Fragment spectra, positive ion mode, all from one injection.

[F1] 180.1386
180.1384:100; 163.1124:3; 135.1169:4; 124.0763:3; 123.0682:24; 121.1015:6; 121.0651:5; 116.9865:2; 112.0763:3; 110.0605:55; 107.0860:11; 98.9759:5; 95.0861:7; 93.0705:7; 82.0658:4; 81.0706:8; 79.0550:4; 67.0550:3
Ion formula C11H18NO+; adduct and structure open. Estimated probability 0.92. Collision energy 27.5.
Peaks:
  67.0550: C5H7+ loss of C6H11NO
  79.0550: C6H7+ loss of C5H11NO
  81.0706: C6H9+ loss of C5H9NO
  82.0658: C5H8N+ loss of C6H10O
  93.0705: C7H9+ loss of C4H9NO
  95.0861: C7H11+ loss of C4H7NO
  107.0860: C8H11+ loss of C3H7NO
  110.0605: C6H8NO+ loss of C5H10
  112.0763: C6H10NO+ loss of C5H8
  121.0651: C8H9O+ loss of C3H9N
  121.1015: C9H13+ loss of C2H5NO
  123.0682: C7H9NO+•
  124.0763: C7H10NO+ loss of C4H8
  135.1169: C10H15+ loss of CH3NO
  163.1124: C11H15O+ loss of NH3
  180.1384: precursor

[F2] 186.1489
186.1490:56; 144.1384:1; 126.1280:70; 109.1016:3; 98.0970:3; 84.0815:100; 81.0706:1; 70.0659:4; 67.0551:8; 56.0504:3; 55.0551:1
Ion formula C10H20NO2+; adduct and structure open. Estimated probability 1.00. Collision energy 27.5.
Peaks:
  67.0551: C5H7+ loss of C5H13NO2
  84.0815: C5H10N+ loss of C5H10O2
  126.1280: C8H16N+ loss of C2H4O2
  186.1490: precursor

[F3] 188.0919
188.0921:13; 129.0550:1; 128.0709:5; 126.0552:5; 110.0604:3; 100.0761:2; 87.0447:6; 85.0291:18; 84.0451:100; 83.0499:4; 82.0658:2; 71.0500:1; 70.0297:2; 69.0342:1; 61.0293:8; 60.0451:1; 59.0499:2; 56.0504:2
Ion formula C8H14NO4+; adduct and structure open. Estimated probability 1.00. Collision energy 27.5.
Peaks:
  61.0293: C2H5O2+ loss of C6H9NO2
  83.0499: C5H7O+ loss of C3H7NO3
  84.0451: C4H6NO+ loss of C4H8O3
  85.0291: C4H5O2+ loss of C4H9NO2
  87.0447: C4H7O2+ loss of C4H7NO2
  126.0552: C6H8NO2+ loss of C2H6O2
  128.0709: C6H10NO2+ loss of C2H4O2
  188.0921: precursor

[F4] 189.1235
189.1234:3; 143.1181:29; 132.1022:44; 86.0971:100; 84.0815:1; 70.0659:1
Ion C8H17N2O3+, likely [M+H]+ of C8H16N2O3; structure open. Estimated probability 0.98. Collision energy 27.5.
Ranked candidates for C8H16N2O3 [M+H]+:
  Gly-Ile, CCC(C)C(NC(=O)CN)C(=O)O: 0.16
  Gly-Leu, CC(C)CC(NC(=O)CN)C(=O)O: 0.12
  other: 0.72
Peaks:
  86.0971: C5H12N+ loss of C3H5NO3
  132.1022: C6H14NO2+ loss of C2H3NO
  143.1181: C7H15N2O+ loss of CH2O2
  189.1234: precursor

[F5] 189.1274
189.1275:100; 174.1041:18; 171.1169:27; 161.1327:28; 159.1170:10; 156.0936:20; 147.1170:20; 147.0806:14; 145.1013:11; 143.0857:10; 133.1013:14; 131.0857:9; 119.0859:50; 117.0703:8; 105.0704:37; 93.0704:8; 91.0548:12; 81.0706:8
Ion formula C13H17O+; adduct and structure open. Estimated probability 1.00. Collision energy 27.5.
Peaks:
  81.0706: C6H9+ loss of C7H8O
  91.0548: C7H7+ loss of C6H10O
  93.0704: C7H9+ loss of C6H8O
  105.0704: C8H9+ loss of C5H8O
  117.0703: C9H9+ loss of C4H8O
  119.0859: C9H11+ loss of C4H6O
  131.0857: C10H11+ loss of C3H6O
  133.1013: C10H13+ loss of C3H4O
  143.0857: C11H11+ loss of C2H6O
  145.1013: C11H13+ loss of C2H4O
  147.0806: C10H11O+ loss of C3H6
  147.1170: C11H15+ loss of C2H2O
  156.0936: C12H12+•
  159.1170: C12H15+ loss of CH2O
  161.1327: C12H17+ loss of CO
  171.1169: C13H15+ loss of H2O
  174.1041: C12H14O+•
  189.1275: precursor

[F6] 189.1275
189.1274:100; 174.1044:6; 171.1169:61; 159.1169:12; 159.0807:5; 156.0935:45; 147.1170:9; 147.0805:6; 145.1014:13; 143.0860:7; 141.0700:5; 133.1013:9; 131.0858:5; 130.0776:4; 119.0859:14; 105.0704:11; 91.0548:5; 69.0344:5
Ion formula C13H17O+; adduct and structure open. Estimated probability 1.00. Collision energy 27.5.
Peaks:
  69.0344: C4H5O+ loss of C9H12
  91.0548: C7H7+ loss of C6H10O
  105.0704: C8H9+ loss of C5H8O
  119.0859: C9H11+ loss of C4H6O
  131.0858: C10H11+ loss of C3H6O
  133.1013: C10H13+ loss of C3H4O
  141.0700: C11H9+ loss of C2H8O
  143.0860: C11H11+ loss of C2H6O
  145.1014: C11H13+ loss of C2H4O
  147.0805: C10H11O+ loss of C3H6
  147.1170: C11H15+ loss of C2H2O
  156.0935: C12H12+•
  159.0807: C11H11O+ loss of C2H6
  159.1169: C12H15+ loss of CH2O
  171.1169: C13H15+ loss of H2O
  174.1044: C12H14O+•
  189.1274: precursor

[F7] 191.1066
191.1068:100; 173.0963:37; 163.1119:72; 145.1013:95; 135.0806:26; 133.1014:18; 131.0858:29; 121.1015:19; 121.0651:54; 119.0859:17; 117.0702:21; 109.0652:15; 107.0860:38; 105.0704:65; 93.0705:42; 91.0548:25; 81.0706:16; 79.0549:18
Ion formula C12H15O2+; adduct and structure open. Estimated probability 1.00. Collision energy 27.5.
Peaks:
  79.0549: C6H7+ loss of C6H8O2
  81.0706: C6H9+ loss of C6H6O2
  91.0548: C7H7+ loss of C5H8O2
  93.0705: C7H9+ loss of C5H6O2
  105.0704: C8H9+ loss of C4H6O2
  107.0860: C8H11+ loss of C4H4O2
  109.0652: C7H9O+ loss of C5H6O
  117.0702: C9H9+ loss of C3H6O2
  119.0859: C9H11+ loss of C3H4O2
  121.0651: C8H9O+ loss of C4H6O
  121.1015: C9H13+ loss of C3H2O2
  131.0858: C10H11+ loss of C2H4O2
  133.1014: C10H13+ loss of C2H2O2
  135.0806: C9H11O+ loss of C3H4O
  145.1013: C11H13+ loss of CH2O2
  163.1119: C11H15O+ loss of CO
  173.0963: C12H13O+ loss of H2O
  191.1068: precursor

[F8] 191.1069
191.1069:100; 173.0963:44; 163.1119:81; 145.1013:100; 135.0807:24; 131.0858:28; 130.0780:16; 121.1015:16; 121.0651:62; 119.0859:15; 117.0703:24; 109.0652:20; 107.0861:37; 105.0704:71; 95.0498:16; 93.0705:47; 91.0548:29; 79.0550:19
Ion formula C12H15O2+; adduct and structure open. Estimated probability 1.00. Collision energy 27.5.
Peaks:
  79.0550: C6H7+ loss of C6H8O2
  91.0548: C7H7+ loss of C5H8O2
  93.0705: C7H9+ loss of C5H6O2
  95.0498: C6H7O+ loss of C6H8O
  105.0704: C8H9+ loss of C4H6O2
  107.0861: C8H11+ loss of C4H4O2
  109.0652: C7H9O+ loss of C5H6O
  117.0703: C9H9+ loss of C3H6O2
  119.0859: C9H11+ loss of C3H4O2
  121.0651: C8H9O+ loss of C4H6O
  121.1015: C9H13+ loss of C3H2O2
  130.0780: C10H10+•
  131.0858: C10H11+ loss of C2H4O2
  135.0807: C9H11O+ loss of C3H4O
  145.1013: C11H13+ loss of CH2O2
  163.1119: C11H15O+ loss of CO
  173.0963: C12H13O+ loss of H2O
  191.1069: precursor

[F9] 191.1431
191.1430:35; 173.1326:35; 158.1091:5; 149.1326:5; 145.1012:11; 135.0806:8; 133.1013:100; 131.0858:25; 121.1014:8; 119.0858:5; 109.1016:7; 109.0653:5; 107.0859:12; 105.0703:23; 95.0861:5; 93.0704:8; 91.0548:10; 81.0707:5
Ion formula C13H19O+; adduct and structure open. Estimated probability 1.00. Collision energy 27.5.
Peaks:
  81.0707: C6H9+ loss of C7H10O
  91.0548: C7H7+ loss of C6H12O
  93.0704: C7H9+ loss of C6H10O
  95.0861: C7H11+ loss of C6H8O
  105.0703: C8H9+ loss of C5H10O
  107.0859: C8H11+ loss of C5H8O
  109.0653: C7H9O+ loss of C6H10
  109.1016: C8H13+ loss of C5H6O
  119.0858: C9H11+ loss of C4H8O
  121.1014: C9H13+ loss of C4H6O
  131.0858: C10H11+ loss of C3H8O
  133.1013: C10H13+ loss of C3H6O
  135.0806: C9H11O+ loss of C4H8
  145.1012: C11H13+ loss of C2H6O
  149.1326: C11H17+ loss of C2H2O
  173.1326: C13H17+ loss of H2O
  191.1430: precursor

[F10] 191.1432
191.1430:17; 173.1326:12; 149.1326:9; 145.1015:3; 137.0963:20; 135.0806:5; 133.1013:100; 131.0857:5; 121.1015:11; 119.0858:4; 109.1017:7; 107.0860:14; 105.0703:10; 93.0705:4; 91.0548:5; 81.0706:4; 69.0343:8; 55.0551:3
Ion formula C13H19O+; adduct and structure open. Estimated probability 1.00. Collision energy 27.5.
Ranked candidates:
  CC1=CC(=O)CC(C)(C)C1C=CC(C)O as [M+H-H2O]+: 0.09
  4-(2,6,6-Trimethylcyclohexa-1,3-dienyl)but-3-en-2-one, CC(=O)C=CC1=C(C)C=CCC1(C)C as [M+H]+: 0.05
  CC(=O)C=CC1C(C)=CCC(O)C1(C)C as [M+H-H2O]+: 0.04
  Megastigmatrienone, C=CC=CC1C(C)=CC(=O)CC1(C)C as [M+H]+: 0.03
  other: 0.79
Peaks:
  69.0343: C4H5O+ loss of C9H14
  81.0706: C6H9+ loss of C7H10O
  91.0548: C7H7+ loss of C6H12O
  93.0705: C7H9+ loss of C6H10O
  105.0703: C8H9+ loss of C5H10O
  107.0860: C8H11+ loss of C5H8O
  109.1017: C8H13+ loss of C5H6O
  121.1015: C9H13+ loss of C4H6O
  131.0857: C10H11+ loss of C3H8O
  133.1013: C10H13+ loss of C3H6O
  135.0806: C9H11O+ loss of C4H8
  137.0963: C9H13O+ loss of C4H6
  149.1326: C11H17+ loss of C2H2O
  173.1326: C13H17+ loss of H2O
  191.1430: precursor

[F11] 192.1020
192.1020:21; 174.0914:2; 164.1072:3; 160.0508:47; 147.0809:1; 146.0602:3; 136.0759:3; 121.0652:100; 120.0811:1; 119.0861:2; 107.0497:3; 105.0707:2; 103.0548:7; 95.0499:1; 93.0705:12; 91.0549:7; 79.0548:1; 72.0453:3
Ion formula C11H14NO2+; adduct and structure open. Estimated probability 0.99. Collision energy 27.5.
Peaks:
  91.0549: C7H7+ loss of C4H7NO2
  93.0705: C7H9+ loss of C4H5NO2
  103.0548: C8H7+ loss of C3H7NO2
  121.0652: C8H9O+ loss of C3H5NO
  192.1020: precursor

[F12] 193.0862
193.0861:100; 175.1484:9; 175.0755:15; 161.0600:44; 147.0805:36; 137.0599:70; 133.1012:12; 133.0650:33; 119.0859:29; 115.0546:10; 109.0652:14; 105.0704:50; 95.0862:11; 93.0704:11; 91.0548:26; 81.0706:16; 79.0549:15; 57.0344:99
Ion formula C11H13O3+; adduct and structure open. Estimated probability 1.00. Collision energy 27.5.
Peaks:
  57.0344: C3H5O+ loss of C8H8O2
  79.0549: C6H7+ loss of C5H6O3
  81.0706: C6H9+ loss of C5H4O3
  91.0548: C7H7+ loss of C4H6O3
  93.0704: C7H9+ loss of C4H4O3
  95.0862: C7H11+ loss of C4H2O3
  105.0704: C8H9+ loss of C3H4O3
  109.0652: C7H9O+ loss of C4H4O2
  115.0546: C9H7+ loss of C2H6O3
  119.0859: C9H11+ loss of C2H2O3
  133.0650: C9H9O+ loss of C2H4O2
  137.0599: C8H9O2+ loss of C3H4O
  147.0805: C10H11O+ loss of CH2O2
  161.0600: C10H9O2+ loss of CH4O
  175.0755: C11H11O2+ loss of H2O
  193.0861: precursor

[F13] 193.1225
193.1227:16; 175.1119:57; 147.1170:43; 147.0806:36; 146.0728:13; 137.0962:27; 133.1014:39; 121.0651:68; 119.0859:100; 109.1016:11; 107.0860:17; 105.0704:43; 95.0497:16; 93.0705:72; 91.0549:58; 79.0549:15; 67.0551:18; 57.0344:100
Ion formula C12H17O2+; adduct and structure open. Estimated probability 1.00. Collision energy 27.5.
Ranked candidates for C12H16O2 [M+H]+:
  CCC(=O)C=CC=CC=CC(=O)CC (in silico): 0.11
  other: 0.89
Peaks:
  57.0344: C3H5O+ loss of C9H12O
  67.0551: C5H7+ loss of C7H10O2
  79.0549: C6H7+ loss of C6H10O2
  91.0549: C7H7+ loss of C5H10O2
  93.0705: C7H9+ loss of C5H8O2
  95.0497: C6H7O+ loss of C6H10O
  105.0704: C8H9+ loss of C4H8O2
  107.0860: C8H11+ loss of C4H6O2
  109.1016: C8H13+ loss of C4H4O2
  119.0859: C9H11+ loss of C3H6O2
  121.0651: C8H9O+ loss of C4H8O
  133.1014: C10H13+ loss of C2H4O2
  137.0962: C9H13O+ loss of C3H4O
  146.0728: C10H10O+•
  147.0806: C10H11O+ loss of C2H6O
  147.1170: C11H15+ loss of CH2O2
  175.1119: C12H15O+ loss of H2O
  193.1227: precursor

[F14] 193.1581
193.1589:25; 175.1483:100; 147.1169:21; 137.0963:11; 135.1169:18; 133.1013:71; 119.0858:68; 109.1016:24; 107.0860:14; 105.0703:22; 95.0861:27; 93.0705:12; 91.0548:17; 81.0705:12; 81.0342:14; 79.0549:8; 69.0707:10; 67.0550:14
Ion formula C13H21O+; adduct and structure open. Estimated probability 1.00. Collision energy 27.5.
Peaks:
  67.0550: C5H7+ loss of C8H14O
  69.0707: C5H9+ loss of C8H12O
  79.0549: C6H7+ loss of C7H14O
  81.0342: C5H5O+ loss of C8H16
  81.0705: C6H9+ loss of C7H12O
  91.0548: C7H7+ loss of C6H14O
  93.0705: C7H9+ loss of C6H12O
  95.0861: C7H11+ loss of C6H10O
  105.0703: C8H9+ loss of C5H12O
  107.0860: C8H11+ loss of C5H10O
  109.1016: C8H13+ loss of C5H8O
  119.0858: C9H11+ loss of C4H10O
  133.1013: C10H13+ loss of C3H8O
  135.1169: C10H15+ loss of C3H6O
  137.0963: C9H13O+ loss of C4H8
  147.1169: C11H15+ loss of C2H6O
  175.1483: C13H19+ loss of H2O
  193.1589: precursor

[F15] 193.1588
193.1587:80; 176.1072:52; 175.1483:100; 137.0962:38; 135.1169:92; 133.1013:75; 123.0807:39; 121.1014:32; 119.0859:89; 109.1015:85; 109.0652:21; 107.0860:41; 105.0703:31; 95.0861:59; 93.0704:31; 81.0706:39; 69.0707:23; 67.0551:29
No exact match. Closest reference: 12-Hydroxy lauric acid, O=C(O)CCCCCCCCCCCO ([M+H-2H2O]+ 181.1587), shifted by +12.0000 (+C). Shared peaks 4, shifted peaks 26. That gives C13H21O+. The scaffold is a hypothesis. Collision energy 27.5.
Peaks:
  67.0551: C5H7+ loss of C8H14O
  69.0707: C5H9+ loss of C8H12O
  81.0706: C6H9+ loss of C7H12O
  93.0704: C7H9+ loss of C6H12O
  95.0861: C7H11+ loss of C6H10O
  105.0703: C8H9+ loss of C5H12O
  107.0860: C8H11+ loss of C5H10O
  109.0652: C7H9O+ loss of C6H12
  109.1015: C8H13+ loss of C5H8O
  119.0859: C9H11+ loss of C4H10O
  121.1014: C9H13+ loss of C4H8O
  123.0807: C8H11O+ loss of C5H10
  133.1013: C10H13+ loss of C3H8O
  135.1169: C10H15+ loss of C3H6O
  137.0962: C9H13O+ loss of C4H8
  175.1483: C13H19+ loss of H2O
  193.1587: precursor

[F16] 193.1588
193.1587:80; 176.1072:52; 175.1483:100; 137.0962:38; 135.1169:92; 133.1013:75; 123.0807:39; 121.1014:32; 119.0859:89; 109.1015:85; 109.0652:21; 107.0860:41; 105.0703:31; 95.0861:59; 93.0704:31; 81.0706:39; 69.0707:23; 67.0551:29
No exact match. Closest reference: 12-Hydroxy lauric acid, O=C(O)CCCCCCCCCCCO ([M+H-2H2O]+ 181.1587), shifted by +12.0000 (+C). (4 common, 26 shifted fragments) Ion formula C13H21O+. The formula is firmer than the structure. Collision energy 27.5.
Peaks:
  67.0551: C5H7+ loss of C8H14O
  69.0707: C5H9+ loss of C8H12O
  81.0706: C6H9+ loss of C7H12O
  93.0704: C7H9+ loss of C6H12O
  95.0861: C7H11+ loss of C6H10O
  105.0703: C8H9+ loss of C5H12O
  107.0860: C8H11+ loss of C5H10O
  109.0652: C7H9O+ loss of C6H12
  109.1015: C8H13+ loss of C5H8O
  119.0859: C9H11+ loss of C4H10O
  121.1014: C9H13+ loss of C4H8O
  123.0807: C8H11O+ loss of C5H10
  133.1013: C10H13+ loss of C3H8O
  135.1169: C10H15+ loss of C3H6O
  137.0962: C9H13O+ loss of C4H8
  175.1483: C13H19+ loss of H2O
  193.1587: precursor

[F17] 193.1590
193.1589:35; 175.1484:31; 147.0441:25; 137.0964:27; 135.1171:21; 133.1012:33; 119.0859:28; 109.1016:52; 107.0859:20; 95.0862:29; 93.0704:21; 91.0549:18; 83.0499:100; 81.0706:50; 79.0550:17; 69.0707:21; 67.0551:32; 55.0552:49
Ion formula C13H21O+; adduct and structure open. Estimated probability 1.00. Collision energy 27.5.
Ranked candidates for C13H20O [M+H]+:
  pseudoionone, CC(=O)C=CC=C(C)CCC=C(C)C: 0.17
  Ionone, CC(=O)C=CC1C(C)=CCCC1(C)C: 0.09
  8-methyl-5-propan-2-ylnona-3,6,8-trien-2-one, C=C(C)C=CC(C=CC(C)=O)C(C)C: 0.03
  other: 0.71
Peaks:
  55.0552: C4H7+ loss of C9H14O
  67.0551: C5H7+ loss of C8H14O
  69.0707: C5H9+ loss of C8H12O
  79.0550: C6H7+ loss of C7H14O
  81.0706: C6H9+ loss of C7H12O
  83.0499: C5H7O+ loss of C8H14
  91.0549: C7H7+ loss of C6H14O
  93.0704: C7H9+ loss of C6H12O
  95.0862: C7H11+ loss of C6H10O
  107.0859: C8H11+ loss of C5H10O
  109.1016: C8H13+ loss of C5H8O
  119.0859: C9H11+ loss of C4H10O
  133.1012: C10H13+ loss of C3H8O
  135.1171: C10H15+ loss of C3H6O
  137.0964: C9H13O+ loss of C4H8
  175.1484: C13H19+ loss of H2O
  193.1589: precursor

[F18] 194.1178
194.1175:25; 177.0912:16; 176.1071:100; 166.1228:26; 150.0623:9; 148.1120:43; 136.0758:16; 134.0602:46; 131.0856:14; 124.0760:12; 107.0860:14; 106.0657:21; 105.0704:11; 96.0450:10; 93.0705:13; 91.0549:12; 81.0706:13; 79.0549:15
Ion C11H16NO2+, likely [M+H]+ of C11H15NO2; structure open. Estimated probability 0.84. Collision energy 27.5.
Peaks:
  79.0549: C6H7+ loss of C5H9NO2
  81.0706: C6H9+ loss of C5H7NO2
  91.0549: C7H7+ loss of C4H9NO2
  93.0705: C7H9+ loss of C4H7NO2
  96.0450: C5H6NO+ loss of C6H10O
  105.0704: C8H9+ loss of C3H7NO2
  106.0657: C7H8N+ loss of C4H8O2
  107.0860: C8H11+ loss of C3H5NO2
  124.0760: C7H10NO+ loss of C4H6O
  131.0856: C10H11+ loss of CH5NO2
  134.0602: C8H8NO+ loss of C3H8O
  136.0758: C8H10NO+ loss of C3H6O
  148.1120: C10H14N+ loss of CH2O2
  166.1228: C10H16NO+ loss of CO
  176.1071: C11H14NO+ loss of H2O
  177.0912: C11H13O2+ loss of NH3
  194.1175: precursor

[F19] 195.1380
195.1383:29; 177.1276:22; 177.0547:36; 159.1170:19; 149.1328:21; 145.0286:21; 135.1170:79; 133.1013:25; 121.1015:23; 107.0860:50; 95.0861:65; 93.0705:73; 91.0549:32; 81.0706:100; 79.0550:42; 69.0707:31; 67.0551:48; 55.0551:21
Ion formula C12H19O2+; adduct and structure open. Estimated probability 1.00. Collision energy 27.5.
Peaks:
  55.0551: C4H7+ loss of C8H12O2
  67.0551: C5H7+ loss of C7H12O2
  69.0707: C5H9+ loss of C7H10O2
  79.0550: C6H7+ loss of C6H12O2
  81.0706: C6H9+ loss of C6H10O2
  91.0549: C7H7+ loss of C5H12O2
  93.0705: C7H9+ loss of C5H10O2
  95.0861: C7H11+ loss of C5H8O2
  107.0860: C8H11+ loss of C4H8O2
  121.1015: C9H13+ loss of C3H6O2
  133.1013: C10H13+ loss of C2H6O2
  135.1170: C10H15+ loss of C2H4O2
  149.1328: C11H17+ loss of CH2O2
  159.1170: C12H15+ loss of 2 H2O
  177.1276: C12H17O+ loss of H2O
  195.1383: precursor

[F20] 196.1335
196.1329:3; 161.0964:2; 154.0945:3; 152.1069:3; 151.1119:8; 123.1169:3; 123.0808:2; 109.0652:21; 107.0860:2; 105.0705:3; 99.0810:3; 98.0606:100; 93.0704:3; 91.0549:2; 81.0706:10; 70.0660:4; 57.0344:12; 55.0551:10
Ion formula C11H18NO2+; adduct and structure open. Estimated probability 0.95. Collision energy 27.5.
Peaks:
  55.0551: C4H7+ loss of C7H11NO2
  57.0344: C3H5O+ loss of C8H13NO
  70.0660: C4H8N+ loss of C7H10O2
  81.0706: C6H9+ loss of C5H9NO2
  98.0606: C5H8NO+ loss of C6H10O
  109.0652: C7H9O+ loss of C4H9NO
  151.1119: C10H15O+ loss of CH3NO
  196.1329: precursor

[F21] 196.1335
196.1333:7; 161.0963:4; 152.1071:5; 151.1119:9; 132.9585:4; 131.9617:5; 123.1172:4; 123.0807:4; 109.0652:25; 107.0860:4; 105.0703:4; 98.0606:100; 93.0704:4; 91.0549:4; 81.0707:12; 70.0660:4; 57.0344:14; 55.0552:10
Ion formula C11H18NO2+; adduct and structure open. Estimated probability 0.95. Collision energy 27.5.
Peaks:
  55.0552: C4H7+ loss of C7H11NO2
  57.0344: C3H5O+ loss of C8H13NO
  70.0660: C4H8N+ loss of C7H10O2
  81.0707: C6H9+ loss of C5H9NO2
  98.0606: C5H8NO+ loss of C6H10O
  105.0703: C8H9+ loss of C3H9NO2
  109.0652: C7H9O+ loss of C4H9NO
  151.1119: C10H15O+ loss of CH3NO
  152.1071: C9H14NO+ loss of C2H4O
  161.0963: C11H13O+ loss of H2O + NH3
  196.1333: precursor

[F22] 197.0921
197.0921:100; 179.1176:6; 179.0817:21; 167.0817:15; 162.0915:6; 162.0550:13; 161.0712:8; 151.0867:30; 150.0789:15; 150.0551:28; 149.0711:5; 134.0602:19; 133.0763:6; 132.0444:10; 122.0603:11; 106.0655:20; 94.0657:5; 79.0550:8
Ion formula C9H13N2O3+; adduct and structure open. Estimated probability 0.98. Collision energy 27.5.
Peaks:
  79.0550: C6H7+ loss of C3H6N2O3
  94.0657: C6H8N+ loss of C3H5NO3
  106.0655: C7H8N+ loss of C2H5NO3
  122.0603: C7H8NO+ loss of C2H5NO2
  132.0444: C8H6NO+ loss of CH7NO2
  133.0763: C8H9N2+ loss of CH2O2 + H2O
  134.0602: C8H8NO+ loss of CH5NO2
  149.0711: C8H9N2O+ loss of CH4O2
  150.0551: C8H8NO2+ loss of CH5NO
  150.0789: C8H10N2O+•
  151.0867: C8H11N2O+ loss of CH2O2
  161.0712: C9H9N2O+ loss of 2 H2O
  162.0550: C9H8NO2+ loss of H2O + NH3
  167.0817: C8H11N2O2+ loss of CH2O
  179.0817: C9H11N2O2+ loss of H2O
  197.0921: precursor

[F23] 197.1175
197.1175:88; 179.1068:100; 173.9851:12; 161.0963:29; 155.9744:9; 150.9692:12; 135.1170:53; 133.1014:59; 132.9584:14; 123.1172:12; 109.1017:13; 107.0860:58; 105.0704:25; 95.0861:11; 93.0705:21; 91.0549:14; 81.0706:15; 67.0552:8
Neutral formula C11H16O3 ([M+H]+); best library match Loliolide, SMILES CC1(C)CC(O)CC2(C)OC(=O)C=C12. Collision energy 27.5.
Peaks:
  81.0706: C6H9+ loss of C5H8O3
  91.0549: C7H7+ loss of C4H10O3
  93.0705: C7H9+ loss of C4H8O3
  95.0861: C7H11+ loss of C4H6O3
  105.0704: C8H9+ loss of C3H8O3
  107.0860: C8H11+ loss of C3H6O3
  109.1017: C8H13+ loss of C3H4O3
  123.1172: C9H15+ loss of C2H2O3
  133.1014: C10H13+ loss of CH2O2 + H2O
  135.1170: C10H15+ loss of CH2O3
  161.0963: C11H13O+ loss of 2 H2O
  179.1068: C11H15O2+ loss of H2O
  197.1175: precursor

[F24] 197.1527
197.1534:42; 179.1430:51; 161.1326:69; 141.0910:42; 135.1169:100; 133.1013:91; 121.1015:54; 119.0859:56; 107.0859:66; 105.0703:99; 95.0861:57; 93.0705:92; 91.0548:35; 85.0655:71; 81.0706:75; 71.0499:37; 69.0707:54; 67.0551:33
Ion formula C12H21O2+; adduct and structure open. Estimated probability 0.99. Collision energy 27.5.
Peaks:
  67.0551: C5H7+ loss of C7H14O2
  69.0707: C5H9+ loss of C7H12O2
  71.0499: C4H7O+ loss of C8H14O
  81.0706: C6H9+ loss of C6H12O2
  85.0655: C5H9O+ loss of C7H12O
  91.0548: C7H7+ loss of C5H14O2
  93.0705: C7H9+ loss of C5H12O2
  95.0861: C7H11+ loss of C5H10O2
  105.0703: C8H9+ loss of C4H12O2
  107.0859: C8H11+ loss of C4H10O2
  119.0859: C9H11+ loss of C3H10O2
  121.1015: C9H13+ loss of C3H8O2
  133.1013: C10H13+ loss of C2H8O2
  135.1169: C10H15+ loss of C2H6O2
  141.0910: C8H13O2+ loss of C4H8
  161.1326: C12H17+ loss of 2 H2O
  179.1430: C12H19O+ loss of H2O
  197.1534: precursor

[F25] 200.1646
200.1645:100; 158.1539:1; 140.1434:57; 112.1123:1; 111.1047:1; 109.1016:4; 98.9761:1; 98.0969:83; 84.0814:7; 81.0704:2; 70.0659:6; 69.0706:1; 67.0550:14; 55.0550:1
Ion C11H22NO2+, likely [M+H]+ of C11H21NO2; structure open. Estimated probability 0.94. Collision energy 27.5.
Ranked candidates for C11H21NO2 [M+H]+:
  CC(=O)OC(C)CC1CCCCN1C (in silico): 0.20
  2-(1,5-dimethylpiperidin-2-yl)ethyl acetate, CC(=O)OCCC1CCC(C)CN1C: 0.05
  other: 0.75
Peaks:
  67.0550: C5H7+ loss of C6H15NO2
  70.0659: C4H8N+ loss of C7H14O2
  84.0814: C5H10N+ loss of C6H12O2
  98.0969: C6H12N+ loss of C5H10O2
  109.1016: C8H13+ loss of C3H9NO2
  140.1434: C9H18N+ loss of C2H4O2
  200.1645: precursor

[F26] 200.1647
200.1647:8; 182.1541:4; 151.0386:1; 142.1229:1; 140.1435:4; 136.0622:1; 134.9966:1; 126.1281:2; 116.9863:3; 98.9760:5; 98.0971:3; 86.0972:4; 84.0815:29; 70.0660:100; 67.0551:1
Ion formula C11H22NO2+; adduct and structure open. Estimated probability 0.99. Collision energy 27.5.
Peaks:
  70.0660: C4H8N+ loss of C7H14O2
  84.0815: C5H10N+ loss of C6H12O2
  140.1435: C9H18N+ loss of C2H4O2
  200.1647: precursor

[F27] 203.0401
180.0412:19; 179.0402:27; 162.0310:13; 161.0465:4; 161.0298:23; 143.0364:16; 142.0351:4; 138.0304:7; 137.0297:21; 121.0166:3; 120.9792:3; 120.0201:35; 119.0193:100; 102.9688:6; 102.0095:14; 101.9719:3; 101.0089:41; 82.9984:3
No confident match or formula. Collision energy 27.5.

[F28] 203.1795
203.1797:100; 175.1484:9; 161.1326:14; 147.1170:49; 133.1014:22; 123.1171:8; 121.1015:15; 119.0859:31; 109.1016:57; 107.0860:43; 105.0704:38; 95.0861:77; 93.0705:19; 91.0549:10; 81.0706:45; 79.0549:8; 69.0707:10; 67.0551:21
Ion formula C15H23+; adduct and structure open. Estimated probability 1.00. Collision energy 27.5.
Peaks:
  67.0551: C5H7+ loss of C10H16
  69.0707: C5H9+ loss of C10H14
  79.0549: C6H7+ loss of C9H16
  81.0706: C6H9+ loss of C9H14
  91.0549: C7H7+ loss of C8H16
  93.0705: C7H9+ loss of C8H14
  95.0861: C7H11+ loss of C8H12
  105.0704: C8H9+ loss of C7H14
  107.0860: C8H11+ loss of C7H12
  109.1016: C8H13+ loss of C7H10
  119.0859: C9H11+ loss of C6H12
  121.1015: C9H13+ loss of C6H10
  123.1171: C9H15+ loss of C6H8
  133.1014: C10H13+ loss of C5H10
  147.1170: C11H15+ loss of C4H8
  161.1326: C12H17+ loss of C3H6
  175.1484: C13H19+ loss of C2H4
  203.1797: precursor

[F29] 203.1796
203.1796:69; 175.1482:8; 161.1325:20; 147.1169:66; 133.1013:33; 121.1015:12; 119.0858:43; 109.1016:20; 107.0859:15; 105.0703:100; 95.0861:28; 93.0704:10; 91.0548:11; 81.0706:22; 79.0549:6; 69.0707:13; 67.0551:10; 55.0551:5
Ion formula C15H23+; adduct and structure open. Estimated probability 1.00. Collision energy 27.5.
Peaks:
  55.0551: C4H7+ loss of C11H16
  67.0551: C5H7+ loss of C10H16
  69.0707: C5H9+ loss of C10H14
  79.0549: C6H7+ loss of C9H16
  81.0706: C6H9+ loss of C9H14
  91.0548: C7H7+ loss of C8H16
  93.0704: C7H9+ loss of C8H14
  95.0861: C7H11+ loss of C8H12
  105.0703: C8H9+ loss of C7H14
  107.0859: C8H11+ loss of C7H12
  109.1016: C8H13+ loss of C7H10
  119.0858: C9H11+ loss of C6H12
  121.1015: C9H13+ loss of C6H10
  133.1013: C10H13+ loss of C5H10
  147.1169: C11H15+ loss of C4H8
  161.1325: C12H17+ loss of C3H6
  175.1482: C13H19+ loss of C2H4
  203.1796: precursor

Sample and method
Organism listed for the study: Sedum alfredii
MS platform: Q Exactive
Title: Reference metabolome of Sedum alfredii, several tissues, redundant spectra removed
